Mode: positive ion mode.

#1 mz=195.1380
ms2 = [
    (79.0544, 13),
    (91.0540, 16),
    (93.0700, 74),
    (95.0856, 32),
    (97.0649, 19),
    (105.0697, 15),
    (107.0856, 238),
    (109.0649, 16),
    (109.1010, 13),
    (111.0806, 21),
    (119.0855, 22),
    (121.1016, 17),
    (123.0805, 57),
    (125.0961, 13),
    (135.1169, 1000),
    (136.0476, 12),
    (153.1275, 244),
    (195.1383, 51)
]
Composition C12H19O2+; not identified further. Estimated probability 1.00. Elutes at 2.2 min.
Peak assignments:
  195.1383 C12H19O2+ precursor
  153.1275 C10H17O+ (loss of C2H2O)
  135.1169 C10H15+ (loss of C2H4O2)
  123.0805 C8H11O+ (loss of C4H8O)
  107.0856 C8H11+ (loss of C4H8O2)
  93.0700 C7H9+

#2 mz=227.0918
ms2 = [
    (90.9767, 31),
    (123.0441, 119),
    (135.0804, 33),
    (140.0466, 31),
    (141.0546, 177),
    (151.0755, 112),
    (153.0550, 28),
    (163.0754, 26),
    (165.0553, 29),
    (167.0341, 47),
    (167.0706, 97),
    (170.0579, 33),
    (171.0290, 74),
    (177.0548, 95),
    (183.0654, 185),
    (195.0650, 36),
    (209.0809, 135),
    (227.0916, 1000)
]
Ion C11H15O5+, likely [M+H]+ of C11H14O5; structure open. Estimated probability 0.94. Elutes at 2.2 min.
Peak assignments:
  227.0916 C11H15O5+ precursor
  209.0809 C11H13O4+ (loss of H2O)
  195.0650 C10H11O4+ (loss of CH4O)
  183.0654 C9H11O4+ (loss of C2H4O)
  177.0548 C10H9O3+ (loss of CH6O2)
  171.0290 C7H7O5+ (loss of C4H8)
  170.0579 C8H10O4+•
  167.0706 C9H11O3+ (loss of C2H4O2)
  167.0341 C8H7O4+ (loss of C3H8O)
  165.0553 C9H9O3+ (loss of C2H6O2)
  163.0754 C10H11O2+ (loss of CH2O2 + H2O)
  153.0550 C8H9O3+ (loss of C3H6O2)
  151.0755 C9H11O2+ (loss of C2H4O3)
  141.0546 C7H9O3+ (loss of C4H6O2)
  140.0466 C7H8O3+•
  135.0804 C9H11O+ (loss of C2H4O4)
  123.0441 C7H7O2+
Ranked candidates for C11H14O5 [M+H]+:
  pyrenocine B, COc1cc(=O)oc(C)c1C(=O)CC(C)O: 28%
  Isochlamydosporol, COc1cc(=O)oc2c1C(O)OC(C)C2C: 9%
  something else: 63%

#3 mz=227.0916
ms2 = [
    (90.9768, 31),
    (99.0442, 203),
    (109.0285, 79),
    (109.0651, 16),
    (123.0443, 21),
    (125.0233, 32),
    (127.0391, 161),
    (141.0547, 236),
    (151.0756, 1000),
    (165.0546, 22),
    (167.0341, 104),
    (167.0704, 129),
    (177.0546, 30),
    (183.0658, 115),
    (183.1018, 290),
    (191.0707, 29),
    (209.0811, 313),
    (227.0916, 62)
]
Ion C11H15O5+, likely [M+H]+ of C11H14O5; structure open. Estimated probability 0.88. Elutes at 2.4 min.
Peak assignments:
  227.0916 C11H15O5+ precursor
  209.0811 C11H13O4+ (loss of H2O)
  183.1018 C10H15O3+ (loss of CO2)
  183.0658 C9H11O4+ (loss of C2H4O)
  167.0704 C9H11O3+ (loss of C2H4O2)
  167.0341 C8H7O4+ (loss of C3H8O)
  151.0756 C9H11O2+ (loss of C2H4O3)
  141.0547 C7H9O3+ (loss of C4H6O2)
  127.0391 C6H7O3+
  109.0285 C6H5O2+
  99.0442 C5H7O2+
Ranked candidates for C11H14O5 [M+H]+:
  COC1=CC(=O)OC2(C)OCC(C)C(O)=C12: 18%
  Sarracenin, COC(=O)C1=COC2OC3CC1C2C(C)O3: 11%
  COC(=O)C1=COC2OC3OC(C)CC2C13: 6%
  COC(=O)C1=COC(C)C2COC(=O)CC12: 3%
  something else: 62%

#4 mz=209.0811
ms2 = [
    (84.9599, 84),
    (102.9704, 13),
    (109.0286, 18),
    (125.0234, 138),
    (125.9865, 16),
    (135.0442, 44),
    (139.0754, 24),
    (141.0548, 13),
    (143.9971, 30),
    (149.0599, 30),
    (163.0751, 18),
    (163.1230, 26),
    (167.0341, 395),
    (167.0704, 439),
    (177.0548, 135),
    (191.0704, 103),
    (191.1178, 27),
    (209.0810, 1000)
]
Composition C11H13O4+; not identified further. Estimated probability 1.00. Elutes at 2.4 min.
Peak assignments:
  209.0810 C11H13O4+ precursor
  191.0704 C11H11O3+ (loss of H2O)
  177.0548 C10H9O3+ (loss of CH4O)
  167.0704 C9H11O3+ (loss of C2H2O)
  167.0341 C8H7O4+ (loss of C3H6)
  149.0599 C9H9O2+ (loss of C2H4O2)
  139.0754 C8H11O2+ (loss of C3H2O2)
  135.0442 C8H7O2+ (loss of C3H6O2)
  125.0234 C6H5O3+ (loss of C5H8O)
  109.0286 C6H5O2+

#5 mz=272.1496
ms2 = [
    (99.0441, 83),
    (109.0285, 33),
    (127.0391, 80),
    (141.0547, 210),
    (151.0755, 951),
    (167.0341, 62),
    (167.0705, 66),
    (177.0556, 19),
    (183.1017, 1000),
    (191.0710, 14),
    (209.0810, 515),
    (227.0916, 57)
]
Composition C13H22NO5+; not identified further. Estimated probability 1.00. Elutes at 2.4 min.
Peak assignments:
  227.0916 C11H15O5+ (loss of C2H7N)
  209.0810 C11H13O4+ (loss of C2H9NO)
  183.1017 C10H15O3+ (loss of C3H7NO2)
  167.0705 C9H11O3+
  151.0755 C9H11O2+
  141.0547 C7H9O3+
  127.0391 C6H7O3+
  99.0441 C5H7O2+

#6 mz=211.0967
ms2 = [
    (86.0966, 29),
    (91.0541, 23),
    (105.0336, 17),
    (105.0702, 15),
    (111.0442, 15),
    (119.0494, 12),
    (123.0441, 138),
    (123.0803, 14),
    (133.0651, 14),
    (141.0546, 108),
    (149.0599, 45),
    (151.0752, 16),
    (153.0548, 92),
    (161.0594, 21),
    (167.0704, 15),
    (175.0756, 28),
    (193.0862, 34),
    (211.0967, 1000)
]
The ion is best explained as C11H15O4+. Elutes at 2.5 min.
Peak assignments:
  211.0967 C11H15O4+ precursor
  193.0862 C11H13O3+ (loss of H2O)
  175.0756 C11H11O2+ (loss of 2 H2O)
  167.0704 C9H11O3+ (loss of C2H4O)
  161.0594 C10H9O2+ (loss of CH6O2)
  153.0548 C8H9O3+ (loss of C3H6O)
  151.0752 C9H11O2+ (loss of C2H4O2)
  149.0599 C9H9O2+ (loss of C2H6O2)
  141.0546 C7H9O3+ (loss of C4H6O)
  133.0651 C9H9O+ (loss of C2H6O3)
  123.0803 C8H11O+ (loss of C3H4O3)
  123.0441 C7H7O2+ (loss of C4H8O2)
  119.0494 C8H7O+ (loss of C3H8O3)
  111.0442 C6H7O2+
  105.0702 C8H9+
  105.0336 C7H5O+
  91.0541 C7H7+

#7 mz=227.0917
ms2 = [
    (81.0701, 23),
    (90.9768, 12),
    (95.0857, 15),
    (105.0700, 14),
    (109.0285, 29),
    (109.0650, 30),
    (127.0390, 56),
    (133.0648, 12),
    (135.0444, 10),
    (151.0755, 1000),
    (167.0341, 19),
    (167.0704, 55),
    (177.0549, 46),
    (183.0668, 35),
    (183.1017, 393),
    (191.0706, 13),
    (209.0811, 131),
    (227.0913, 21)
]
Ion C11H15O5+, likely [M+H]+ of C11H14O5; structure open. Estimated probability 0.88. Elutes at 2.5 min.
Peak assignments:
  227.0913 C11H15O5+ precursor
  209.0811 C11H13O4+ (loss of H2O)
  183.1017 C10H15O3+ (loss of CO2)
  177.0549 C10H9O3+ (loss of CH6O2)
  167.0704 C9H11O3+ (loss of C2H4O2)
  151.0755 C9H11O2+ (loss of C2H4O3)
  127.0390 C6H7O3+
Ranked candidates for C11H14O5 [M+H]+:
  COC1=CC(=O)OC2(C)OCC(C)C(O)=C12: 18%
  Sarracenin, COC(=O)C1=COC2OC3CC1C2C(C)O3: 11%
  COC(=O)C1=COC2OC3OC(C)CC2C13: 6%
  COC(=O)C1=COC(C)C2COC(=O)CC12: 3%
  something else: 62%

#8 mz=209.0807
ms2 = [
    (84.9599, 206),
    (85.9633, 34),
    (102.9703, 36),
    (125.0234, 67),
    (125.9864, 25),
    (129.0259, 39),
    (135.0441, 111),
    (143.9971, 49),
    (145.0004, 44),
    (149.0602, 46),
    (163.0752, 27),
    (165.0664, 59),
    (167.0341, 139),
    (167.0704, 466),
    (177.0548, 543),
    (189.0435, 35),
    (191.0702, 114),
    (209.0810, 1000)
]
Composition C11H13O4+; not identified further. Estimated probability 1.00. Elutes at 2.5 min.
Peak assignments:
  209.0810 C11H13O4+ precursor
  191.0702 C11H11O3+ (loss of H2O)
  177.0548 C10H9O3+ (loss of CH4O)
  167.0704 C9H11O3+ (loss of C2H2O)
  167.0341 C8H7O4+ (loss of C3H6)
  163.0752 C10H11O2+ (loss of CH2O2)
  149.0602 C9H9O2+ (loss of C2H4O2)
  135.0441 C8H7O2+ (loss of C3H6O2)
  125.0234 C6H5O3+ (loss of C5H8O)

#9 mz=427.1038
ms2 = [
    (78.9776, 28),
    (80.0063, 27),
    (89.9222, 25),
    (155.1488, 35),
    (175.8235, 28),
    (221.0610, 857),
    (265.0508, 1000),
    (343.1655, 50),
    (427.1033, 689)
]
Unknown. Elutes at 2.5 min.

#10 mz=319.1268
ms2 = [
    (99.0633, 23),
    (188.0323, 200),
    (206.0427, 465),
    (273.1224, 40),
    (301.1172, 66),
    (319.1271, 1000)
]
Ion C14H20N2NaO5+, likely [M+Na]+ of C14H20N2O5; structure open. Likely class: Carboxylic acids and derivatives. Estimated probability 0.95. Elutes at 2.5 min.
Peak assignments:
  319.1271 C14H20N2NaO5+ precursor
  301.1172 C14H18N2NaO4+ (loss of H2O)
  273.1224 C13H18N2NaO3+ (loss of CH2O2)
  206.0427 C8H9NNaO4+
  188.0323 C8H7NNaO3+
Ranked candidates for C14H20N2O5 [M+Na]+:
  CCC(C)C(NC(=O)CCCN1C(=O)C=CC1=O)C(=O)O (in silico): 6%
  CC(C)CC(NC(=O)CCCN1C(=O)C=CC1=O)C(=O)O (in silico): 5%
  something else: 89%

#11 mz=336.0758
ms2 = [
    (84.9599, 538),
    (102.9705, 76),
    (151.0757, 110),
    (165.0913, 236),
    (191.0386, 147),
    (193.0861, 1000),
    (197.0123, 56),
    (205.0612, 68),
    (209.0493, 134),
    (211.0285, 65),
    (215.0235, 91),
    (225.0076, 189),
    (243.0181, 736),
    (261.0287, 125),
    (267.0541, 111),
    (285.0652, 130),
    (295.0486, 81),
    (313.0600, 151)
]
No annotation. Elutes at 2.6 min.

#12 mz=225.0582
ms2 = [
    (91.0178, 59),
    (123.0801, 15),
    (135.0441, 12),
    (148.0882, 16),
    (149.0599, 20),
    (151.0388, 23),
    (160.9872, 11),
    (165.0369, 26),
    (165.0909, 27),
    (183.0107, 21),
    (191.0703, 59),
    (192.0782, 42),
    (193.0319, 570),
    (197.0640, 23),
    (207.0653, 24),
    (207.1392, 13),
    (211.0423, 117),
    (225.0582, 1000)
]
Tentative composition C11H13O3S+. Estimated probability 0.73. Elutes at 2.6 min.
Peak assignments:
  225.0582 C11H13O3S+ precursor
  211.0423 C10H11O3S+ (loss of CH2)
  197.0640 C10H13O2S+ (loss of CO)
  193.0319 C10H9O2S+ (loss of CH4O)
  191.0703 C11H11O3+ (loss of H2S)
  165.0909 C10H13O2+ (loss of COS)
  165.0369 C9H9OS+ (loss of C2H4O2)
  151.0388 C8H7O3+ (loss of C3H6S)

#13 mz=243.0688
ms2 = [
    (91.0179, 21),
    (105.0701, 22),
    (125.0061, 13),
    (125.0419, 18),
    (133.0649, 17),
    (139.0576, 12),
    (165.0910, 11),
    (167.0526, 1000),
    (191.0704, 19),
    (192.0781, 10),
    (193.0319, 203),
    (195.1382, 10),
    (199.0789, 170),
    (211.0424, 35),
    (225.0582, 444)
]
Ion C11H15O4S+, likely [M+H]+ of C11H14O4S; structure open. Estimated probability 0.99. Elutes at 2.6 min.
Peak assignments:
  225.0582 C11H13O3S+ (loss of H2O)
  199.0789 C10H15O2S+ (loss of CO2)
  193.0319 C10H9O2S+ (loss of CH6O2)
  167.0526 C9H11OS+ (loss of C2H4O3)
Ranked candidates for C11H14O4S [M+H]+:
  COC(=CC(=O)O)C1=C(C)SC(C)CC1=O: 44%
  COC(=CC(=O)O)C1=C(C)SC(=O)CC1C: 18%
  3,4-diethyl-5-methoxycarbonylthiophene-2-carboxylic acid, CCc1c(C(=O)O)sc(C(=O)OC)c1CC: 3%
  something else: 35%

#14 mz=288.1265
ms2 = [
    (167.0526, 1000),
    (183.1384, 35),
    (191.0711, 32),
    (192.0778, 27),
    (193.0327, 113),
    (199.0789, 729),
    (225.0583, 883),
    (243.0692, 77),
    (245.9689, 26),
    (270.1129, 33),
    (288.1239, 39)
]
Ion C13H22NO4S+, likely [M+NH4]+ of C13H18O4S; structure open. Likely class: Thiophenes. Estimated probability 0.76. Elutes at 2.6 min.
Peak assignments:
  288.1239 C13H22NO4S+ precursor
  243.0692 C11H15O4S+ (loss of C2H7N)
  225.0583 C11H13O3S+ (loss of C2H9NO)
  199.0789 C10H15O2S+ (loss of C3H7NO2)
  193.0327 C10H9O2S+ (loss of C3H13NO2)
  167.0526 C9H11OS+

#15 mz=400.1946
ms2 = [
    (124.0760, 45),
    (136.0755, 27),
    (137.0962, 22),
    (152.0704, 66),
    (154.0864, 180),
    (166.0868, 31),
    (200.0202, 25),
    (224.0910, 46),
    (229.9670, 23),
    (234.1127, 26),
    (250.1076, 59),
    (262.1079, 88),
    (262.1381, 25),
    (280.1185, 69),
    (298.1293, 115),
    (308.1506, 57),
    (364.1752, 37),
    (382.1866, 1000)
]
Not annotated. Elutes at 2.7 min.

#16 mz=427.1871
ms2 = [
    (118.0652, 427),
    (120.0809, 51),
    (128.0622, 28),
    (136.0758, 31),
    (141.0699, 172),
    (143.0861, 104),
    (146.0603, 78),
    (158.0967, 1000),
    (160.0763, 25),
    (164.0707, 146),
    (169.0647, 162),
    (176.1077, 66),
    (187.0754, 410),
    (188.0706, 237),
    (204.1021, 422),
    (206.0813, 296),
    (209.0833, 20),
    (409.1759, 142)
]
Ion C23H27N2O6+, likely [M+H]+ of C23H26N2O6; structure open. Likely class: Carboxylic acids and derivatives. Estimated probability 0.94. Elutes at 2.7 min.
Peak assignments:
  409.1759 C23H25N2O5+ (loss of H2O)
  206.0813 C11H12NO3+
  204.1021 C12H14NO2+
  188.0706 C11H10NO2+
  187.0754 C12H11O2+
  176.1077 C11H14NO+
  169.0647 C12H9O+
  164.0707 C9H10NO2+
  158.0967 C11H12N+
  146.0603 C9H8NO+
  143.0861 C11H11+
  141.0699 C11H9+
  120.0809 C8H10N+
  118.0652 C8H8N+

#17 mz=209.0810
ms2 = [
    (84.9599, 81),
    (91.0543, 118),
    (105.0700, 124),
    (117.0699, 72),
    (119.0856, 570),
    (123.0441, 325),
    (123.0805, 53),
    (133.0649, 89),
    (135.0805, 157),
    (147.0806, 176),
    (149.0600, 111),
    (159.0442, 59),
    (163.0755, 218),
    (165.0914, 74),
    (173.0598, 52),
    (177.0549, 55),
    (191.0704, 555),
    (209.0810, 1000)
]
Composition C11H13O4+; not identified further. Estimated probability 1.00. Elutes at 2.8 min.
Peak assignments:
  209.0810 C11H13O4+ precursor
  191.0704 C11H11O3+ (loss of H2O)
  177.0549 C10H9O3+ (loss of CH4O)
  173.0598 C11H9O2+ (loss of 2 H2O)
  165.0914 C10H13O2+ (loss of CO2)
  163.0755 C10H11O2+ (loss of CH2O2)
  159.0442 C10H7O2+ (loss of CH6O2)
  149.0600 C9H9O2+ (loss of C2H4O2)
  147.0806 C10H11O+ (loss of CH2O3)
  135.0805 C9H11O+ (loss of C2H2O3)
  133.0649 C9H9O+ (loss of C2H4O3)
  123.0805 C8H11O+ (loss of C3H2O3)
  123.0441 C7H7O2+ (loss of C4H6O2)
  119.0856 C9H11+ (loss of C2H2O4)
  117.0699 C9H9+ (loss of C2H4O4)
  105.0700 C8H9+
  91.0543 C7H7+

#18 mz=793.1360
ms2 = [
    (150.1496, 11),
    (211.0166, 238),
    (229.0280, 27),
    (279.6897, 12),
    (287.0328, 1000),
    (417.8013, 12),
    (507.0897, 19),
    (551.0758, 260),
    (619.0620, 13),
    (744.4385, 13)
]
No annotation. Elutes at 2.9 min.

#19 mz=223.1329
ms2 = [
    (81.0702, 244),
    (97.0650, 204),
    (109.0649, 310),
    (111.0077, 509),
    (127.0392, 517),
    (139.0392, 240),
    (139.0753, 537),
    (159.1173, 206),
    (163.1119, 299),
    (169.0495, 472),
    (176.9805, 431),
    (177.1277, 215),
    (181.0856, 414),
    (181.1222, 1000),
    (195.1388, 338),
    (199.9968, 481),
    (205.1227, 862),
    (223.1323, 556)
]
Composition C13H19O3+; not identified further. Estimated probability 1.00. Elutes at 3.1 min.
Peak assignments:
  223.1323 C13H19O3+ precursor
  205.1227 C13H17O2+ (loss of H2O)
  195.1388 C12H19O2+ (loss of CO)
  181.1222 C11H17O2+ (loss of C2H2O)
  181.0856 C10H13O3+ (loss of C3H6)
  177.1277 C12H17O+ (loss of CH2O2)
  163.1119 C11H15O+ (loss of C2H4O2)
  159.1173 C12H15+ (loss of CH2O2 + H2O)
  139.0753 C8H11O2+ (loss of C5H8O)
  139.0392 C7H7O3+ (loss of C6H12)
  127.0392 C6H7O3+ (loss of C7H12)
  111.0077 C5H3O3+
  109.0649 C7H9O+
  97.0650 C6H9O+
  81.0702 C6H9+

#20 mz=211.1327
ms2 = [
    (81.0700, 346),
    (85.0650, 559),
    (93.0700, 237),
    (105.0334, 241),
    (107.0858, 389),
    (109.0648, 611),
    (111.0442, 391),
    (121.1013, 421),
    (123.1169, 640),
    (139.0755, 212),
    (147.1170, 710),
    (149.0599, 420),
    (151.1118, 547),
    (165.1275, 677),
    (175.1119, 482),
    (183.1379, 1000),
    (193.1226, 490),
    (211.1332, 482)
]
Composition C12H19O3+; not identified further. Estimated probability 1.00. Elutes at 3.2 min.
Peak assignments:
  211.1332 C12H19O3+ precursor
  193.1226 C12H17O2+ (loss of H2O)
  183.1379 C11H19O2+ (loss of CO)
  175.1119 C12H15O+ (loss of 2 H2O)
  165.1275 C11H17O+ (loss of CH2O2)
  151.1118 C10H15O+ (loss of C2H4O2)
  149.0599 C9H9O2+ (loss of C3H10O)
  147.1170 C11H15+ (loss of CH2O2 + H2O)
  139.0755 C8H11O2+ (loss of C4H8O)
  123.1169 C9H15+ (loss of C3H4O3)
  121.1013 C9H13+ (loss of C3H6O3)
  111.0442 C6H7O2+
  109.0648 C7H9O+
  107.0858 C8H11+
  105.0334 C7H5O+
  93.0700 C7H9+
  85.0650 C5H9O+
  81.0700 C6H9+

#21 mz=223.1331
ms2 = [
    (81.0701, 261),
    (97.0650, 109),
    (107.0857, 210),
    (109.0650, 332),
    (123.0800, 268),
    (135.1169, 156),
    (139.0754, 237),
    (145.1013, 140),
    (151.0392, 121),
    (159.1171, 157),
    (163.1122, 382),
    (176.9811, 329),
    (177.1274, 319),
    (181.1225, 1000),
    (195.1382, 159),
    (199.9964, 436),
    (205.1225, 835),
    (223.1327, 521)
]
Composition C13H19O3+; not identified further. Estimated probability 1.00. Elutes at 3.3 min.
Peak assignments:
  223.1327 C13H19O3+ precursor
  205.1225 C13H17O2+ (loss of H2O)
  195.1382 C12H19O2+ (loss of CO)
  181.1225 C11H17O2+ (loss of C2H2O)
  177.1274 C12H17O+ (loss of CH2O2)
  163.1122 C11H15O+ (loss of C2H4O2)
  159.1171 C12H15+ (loss of CH2O2 + H2O)
  151.0392 C8H7O3+ (loss of C5H12)
  145.1013 C11H13+ (loss of C2H6O3)
  139.0754 C8H11O2+ (loss of C5H8O)
  135.1169 C10H15+ (loss of C3H4O3)
  123.0800 C8H11O+
  109.0650 C7H9O+
  107.0857 C8H11+
  97.0650 C6H9O+
  81.0701 C6H9+

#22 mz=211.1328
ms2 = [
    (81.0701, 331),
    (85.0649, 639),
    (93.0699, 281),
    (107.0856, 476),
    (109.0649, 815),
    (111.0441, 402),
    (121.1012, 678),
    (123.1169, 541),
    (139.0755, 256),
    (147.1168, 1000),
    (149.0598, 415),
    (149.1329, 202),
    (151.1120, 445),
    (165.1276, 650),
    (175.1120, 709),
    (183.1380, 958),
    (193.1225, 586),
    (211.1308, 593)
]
Not annotated. Elutes at 3.3 min.

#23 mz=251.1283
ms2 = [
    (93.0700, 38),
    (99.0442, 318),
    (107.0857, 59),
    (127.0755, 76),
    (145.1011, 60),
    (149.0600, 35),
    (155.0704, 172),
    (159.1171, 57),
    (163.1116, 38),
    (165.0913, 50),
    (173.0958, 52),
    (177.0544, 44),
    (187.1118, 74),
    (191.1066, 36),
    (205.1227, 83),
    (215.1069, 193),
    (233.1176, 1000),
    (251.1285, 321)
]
[M+H]+ of C14H18O4. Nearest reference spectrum Hydroxy-spiciferinone, C1(C)=C(C)C2=CC(=O)C(C)(CC)C(=O)C2(O)CO1; the fit is partial, so an isomer is as likely. Belongs to Azaphilones. Elutes at 3.6 min.
Peak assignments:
  251.1285 C14H19O4+ precursor
  233.1176 C14H17O3+ (loss of H2O)
  215.1069 C14H15O2+ (loss of 2 H2O)
  205.1227 C13H17O2+ (loss of CH2O2)
  191.1066 C12H15O2+ (loss of C2H4O2)
  187.1118 C13H15O+ (loss of CH2O2 + H2O)
  177.0544 C10H9O3+ (loss of C4H10O)
  173.0958 C12H13O+ (loss of C2H6O3)
  165.0913 C10H13O2+ (loss of C4H6O2)
  163.1116 C11H15O+ (loss of C3H4O3)
  159.1171 C12H15+ (loss of C2H4O4)
  155.0704 C8H11O3+ (loss of C6H8O)
  149.0600 C9H9O2+
  145.1011 C11H13+
  127.0755 C7H11O2+
  107.0857 C8H11+
  99.0442 C5H7O2+

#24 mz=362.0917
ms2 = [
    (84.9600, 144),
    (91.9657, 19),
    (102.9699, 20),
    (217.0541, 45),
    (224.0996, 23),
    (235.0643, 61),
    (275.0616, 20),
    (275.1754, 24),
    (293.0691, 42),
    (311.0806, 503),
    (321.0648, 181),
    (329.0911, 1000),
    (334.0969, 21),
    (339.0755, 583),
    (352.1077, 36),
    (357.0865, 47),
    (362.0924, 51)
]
No annotation. Elutes at 4.2 min.

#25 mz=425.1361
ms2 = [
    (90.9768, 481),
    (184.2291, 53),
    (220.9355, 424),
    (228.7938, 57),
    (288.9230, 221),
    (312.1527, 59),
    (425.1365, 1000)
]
No annotation. Elutes at 4.4 min.

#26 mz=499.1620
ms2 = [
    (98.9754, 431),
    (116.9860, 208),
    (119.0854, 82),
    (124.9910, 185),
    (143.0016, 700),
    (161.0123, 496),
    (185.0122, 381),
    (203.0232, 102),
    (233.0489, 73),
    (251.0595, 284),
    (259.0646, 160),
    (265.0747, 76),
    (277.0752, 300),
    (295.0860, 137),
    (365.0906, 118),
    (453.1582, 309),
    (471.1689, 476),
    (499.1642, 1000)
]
No confident match or formula. Elutes at 4.8 min.

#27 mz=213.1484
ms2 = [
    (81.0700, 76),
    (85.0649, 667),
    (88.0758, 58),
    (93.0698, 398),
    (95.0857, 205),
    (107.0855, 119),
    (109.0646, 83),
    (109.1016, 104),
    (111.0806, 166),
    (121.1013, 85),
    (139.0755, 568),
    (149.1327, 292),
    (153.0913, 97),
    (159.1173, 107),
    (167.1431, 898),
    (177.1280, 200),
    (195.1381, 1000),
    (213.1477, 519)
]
Composition C12H21O3+; not identified further. Estimated probability 1.00. Elutes at 4.9 min.
Peak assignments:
  213.1477 C12H21O3+ precursor
  195.1381 C12H19O2+ (loss of H2O)
  177.1280 C12H17O+ (loss of 2 H2O)
  167.1431 C11H19O+ (loss of CH2O2)
  159.1173 C12H15+ (loss of 3 H2O)
  153.0913 C9H13O2+ (loss of C3H8O)
  149.1327 C11H17+ (loss of CH2O2 + H2O)
  139.0755 C8H11O2+ (loss of C4H10O)
  121.1013 C9H13+ (loss of C3H8O3)
  111.0806 C7H11O+
  109.1016 C8H13+
  109.0646 C7H9O+
  107.0855 C8H11+
  95.0857 C7H11+
  93.0698 C7H9+
  85.0649 C5H9O+
  81.0700 C6H9+

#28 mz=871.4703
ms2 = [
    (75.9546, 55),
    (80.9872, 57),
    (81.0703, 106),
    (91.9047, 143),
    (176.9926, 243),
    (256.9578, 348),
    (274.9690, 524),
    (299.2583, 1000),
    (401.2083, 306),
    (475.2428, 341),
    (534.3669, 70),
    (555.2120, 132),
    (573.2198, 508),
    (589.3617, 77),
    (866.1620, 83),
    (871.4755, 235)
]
Unassigned. Elutes at 5.2 min.

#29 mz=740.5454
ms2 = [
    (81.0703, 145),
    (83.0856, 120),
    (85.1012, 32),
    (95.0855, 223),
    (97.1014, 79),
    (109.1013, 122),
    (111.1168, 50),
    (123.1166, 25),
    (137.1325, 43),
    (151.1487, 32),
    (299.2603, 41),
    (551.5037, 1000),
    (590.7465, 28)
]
phosphatidylglycerol (or its isomer BMP); PG 32:0; C38H75O10P; [M+NH4]+. Elutes at 5.3 min.
Peak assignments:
  551.5037 C35H67O4+
  137.1325 C10H17+
  111.1168 C8H15+
  109.1013 C8H13+
  97.1014 C7H13+
  95.0855 C7H11+
  83.0856 C6H11+
  81.0703 C6H9+

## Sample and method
Source: Bacillus subtilis
Acquired on: Q Exactive
Preparation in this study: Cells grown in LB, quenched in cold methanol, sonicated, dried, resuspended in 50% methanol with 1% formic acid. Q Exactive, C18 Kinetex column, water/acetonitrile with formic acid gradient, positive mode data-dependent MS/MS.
Title: Bacillus-Fungus interaction IV
